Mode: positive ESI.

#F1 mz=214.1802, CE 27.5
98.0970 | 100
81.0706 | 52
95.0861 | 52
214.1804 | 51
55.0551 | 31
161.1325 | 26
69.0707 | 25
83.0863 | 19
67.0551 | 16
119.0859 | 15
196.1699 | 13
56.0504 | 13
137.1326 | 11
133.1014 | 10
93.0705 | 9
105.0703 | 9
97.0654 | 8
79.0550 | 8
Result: Composition C12H24NO2+; not identified further. Confidence 1.00.
Assigned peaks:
- 55.0551 C4H7+
- 56.0504 C3H6N+
- 67.0551 C5H7+
- 69.0707 C5H9+
- 79.0550 C6H7+
- 81.0706 C6H9+
- 83.0863 C6H11+
- 93.0705 C7H9+
- 95.0861 C7H11+
- 97.0654 C6H9O+
- 98.0970 C6H12N+
- 105.0703 C8H9+
- 119.0859 C9H11+
- 133.1014 C10H13+
- 137.1326 C10H17+
- 161.1325 C12H17+
- 196.1699 C12H22NO+
- 214.1804 C12H24NO2+ precursor

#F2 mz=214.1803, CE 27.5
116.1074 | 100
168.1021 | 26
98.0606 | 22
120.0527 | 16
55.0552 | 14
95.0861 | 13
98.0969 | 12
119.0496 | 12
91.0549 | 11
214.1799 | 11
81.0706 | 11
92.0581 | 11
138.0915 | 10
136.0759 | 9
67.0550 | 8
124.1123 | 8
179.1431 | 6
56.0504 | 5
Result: Composition C12H24NO2+; not identified further. Confidence 0.99.
Assigned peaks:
- 55.0552 C4H7+
- 56.0504 C3H6N+
- 67.0550 C5H7+
- 81.0706 C6H9+
- 91.0549 C7H7+
- 95.0861 C7H11+
- 98.0606 C5H8NO+
- 98.0969 C6H12N+
- 116.1074 C6H14NO+
- 124.1123 C8H14N+
- 179.1431 C12H19O+
- 214.1799 C12H24NO2+ precursor

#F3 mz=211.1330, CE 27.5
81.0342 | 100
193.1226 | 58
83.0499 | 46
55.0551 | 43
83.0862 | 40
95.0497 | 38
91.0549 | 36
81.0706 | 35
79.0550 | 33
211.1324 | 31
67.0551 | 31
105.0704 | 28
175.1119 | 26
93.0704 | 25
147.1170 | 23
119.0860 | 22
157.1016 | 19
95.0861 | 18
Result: Level 3: related to the [M+H-H2O]+ ion of Dodecanedioic acid, O=C(O)CCCCCCCCCCC(=O)O, with -H2 (-2.0157 Da). That gives C12H19O3+. The link is tentative.
Assigned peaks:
- 55.0551 C4H7+
- 67.0551 C5H7+
- 79.0550 C6H7+
- 81.0342 C5H5O+
- 81.0706 C6H9+
- 83.0499 C5H7O+
- 83.0862 C6H11+
- 91.0549 C7H7+
- 93.0704 C7H9+
- 95.0497 C6H7O+
- 95.0861 C7H11+
- 105.0704 C8H9+
- 119.0860 C9H11+
- 147.1170 C11H15+
- 157.1016 C12H13+
- 211.1324 C12H19O3+ precursor

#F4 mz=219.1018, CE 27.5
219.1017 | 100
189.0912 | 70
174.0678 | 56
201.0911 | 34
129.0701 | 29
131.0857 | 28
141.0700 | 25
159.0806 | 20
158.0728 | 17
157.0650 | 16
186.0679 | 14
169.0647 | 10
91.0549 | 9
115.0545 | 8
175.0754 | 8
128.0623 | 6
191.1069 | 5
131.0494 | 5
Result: Composition C13H15O3+; not identified further. Confidence 1.00.
Assigned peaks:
- 91.0549 C7H7+
- 115.0545 C9H7+
- 129.0701 C10H9+
- 131.0494 C9H7O+
- 131.0857 C10H11+
- 141.0700 C11H9+
- 157.0650 C11H9O+
- 158.0728 C11H10O+•
- 159.0806 C11H11O+
- 169.0647 C12H9O+
- 174.0678 C11H10O2+•
- 175.0754 C11H11O2+
- 186.0679 C12H10O2+•
- 189.0912 C12H13O2+
- 191.1069 C12H15O2+
- 201.0911 C13H13O2+
- 219.1017 C13H15O3+ precursor

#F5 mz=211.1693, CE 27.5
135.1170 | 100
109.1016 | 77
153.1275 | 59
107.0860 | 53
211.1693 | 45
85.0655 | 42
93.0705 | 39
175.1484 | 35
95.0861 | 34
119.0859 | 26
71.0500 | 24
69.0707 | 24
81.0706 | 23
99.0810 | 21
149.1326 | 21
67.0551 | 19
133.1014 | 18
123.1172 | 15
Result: Composition C13H23O2+; not identified further. Confidence 1.00.
Assigned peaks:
- 67.0551 C5H7+
- 69.0707 C5H9+
- 71.0500 C4H7O+
- 81.0706 C6H9+
- 85.0655 C5H9O+
- 93.0705 C7H9+
- 95.0861 C7H11+
- 99.0810 C6H11O+
- 107.0860 C8H11+
- 109.1016 C8H13+
- 123.1172 C9H15+
- 133.1014 C10H13+
- 135.1170 C10H15+
- 149.1326 C11H17+
- 153.1275 C10H17O+
- 175.1484 C13H19+
- 211.1693 C13H23O2+ precursor

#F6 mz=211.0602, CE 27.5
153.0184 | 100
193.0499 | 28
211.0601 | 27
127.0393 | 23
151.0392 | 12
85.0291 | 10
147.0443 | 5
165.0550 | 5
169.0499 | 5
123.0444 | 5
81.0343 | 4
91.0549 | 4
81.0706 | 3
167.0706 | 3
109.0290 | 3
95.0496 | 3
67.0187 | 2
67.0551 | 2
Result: Composition C10H11O5+; not identified further. Confidence 1.00.
Assigned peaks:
- 85.0291 C4H5O2+
- 123.0444 C7H7O2+
- 127.0393 C6H7O3+
- 147.0443 C9H7O2+
- 151.0392 C8H7O3+
- 153.0184 C7H5O4+
- 165.0550 C9H9O3+
- 169.0499 C8H9O4+
- 193.0499 C10H9O4+
- 211.0601 C10H11O5+ precursor

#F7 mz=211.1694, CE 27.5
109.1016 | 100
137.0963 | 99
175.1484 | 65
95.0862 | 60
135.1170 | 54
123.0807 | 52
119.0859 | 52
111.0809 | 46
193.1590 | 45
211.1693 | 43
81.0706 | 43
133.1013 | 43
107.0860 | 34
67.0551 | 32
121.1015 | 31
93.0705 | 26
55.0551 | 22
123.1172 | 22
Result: Composition C13H23O2+; not identified further. Confidence 1.00.
Assigned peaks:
- 55.0551 C4H7+
- 67.0551 C5H7+
- 81.0706 C6H9+
- 93.0705 C7H9+
- 95.0862 C7H11+
- 107.0860 C8H11+
- 109.1016 C8H13+
- 111.0809 C7H11O+
- 121.1015 C9H13+
- 123.0807 C8H11O+
- 123.1172 C9H15+
- 133.1013 C10H13+
- 135.1170 C10H15+
- 137.0963 C9H13O+
- 175.1484 C13H19+
- 193.1590 C13H21O+
- 211.1693 C13H23O2+ precursor

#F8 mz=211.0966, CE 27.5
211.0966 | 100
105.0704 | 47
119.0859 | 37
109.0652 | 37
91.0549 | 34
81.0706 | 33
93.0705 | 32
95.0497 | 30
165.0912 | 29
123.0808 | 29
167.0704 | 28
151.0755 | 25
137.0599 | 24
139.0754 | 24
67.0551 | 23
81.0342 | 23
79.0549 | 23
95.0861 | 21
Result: Composition C11H15O4+; not identified further. Confidence 1.00.
Assigned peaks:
- 67.0551 C5H7+
- 79.0549 C6H7+
- 81.0342 C5H5O+
- 81.0706 C6H9+
- 91.0549 C7H7+
- 93.0705 C7H9+
- 95.0497 C6H7O+
- 95.0861 C7H11+
- 105.0704 C8H9+
- 109.0652 C7H9O+
- 119.0859 C9H11+
- 123.0808 C8H11O+
- 137.0599 C8H9O2+
- 139.0754 C8H11O2+
- 151.0755 C9H11O2+
- 165.0912 C10H13O2+
- 167.0704 C9H11O3+
- 211.0966 C11H15O4+ precursor

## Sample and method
Species named by the depositors: Pleuropterus multiflorus
Mass spectrometer: Q Exactive
Dataset: Reference metabolome of Pleuropterus multiflorus, several tissues, redundant spectra removed
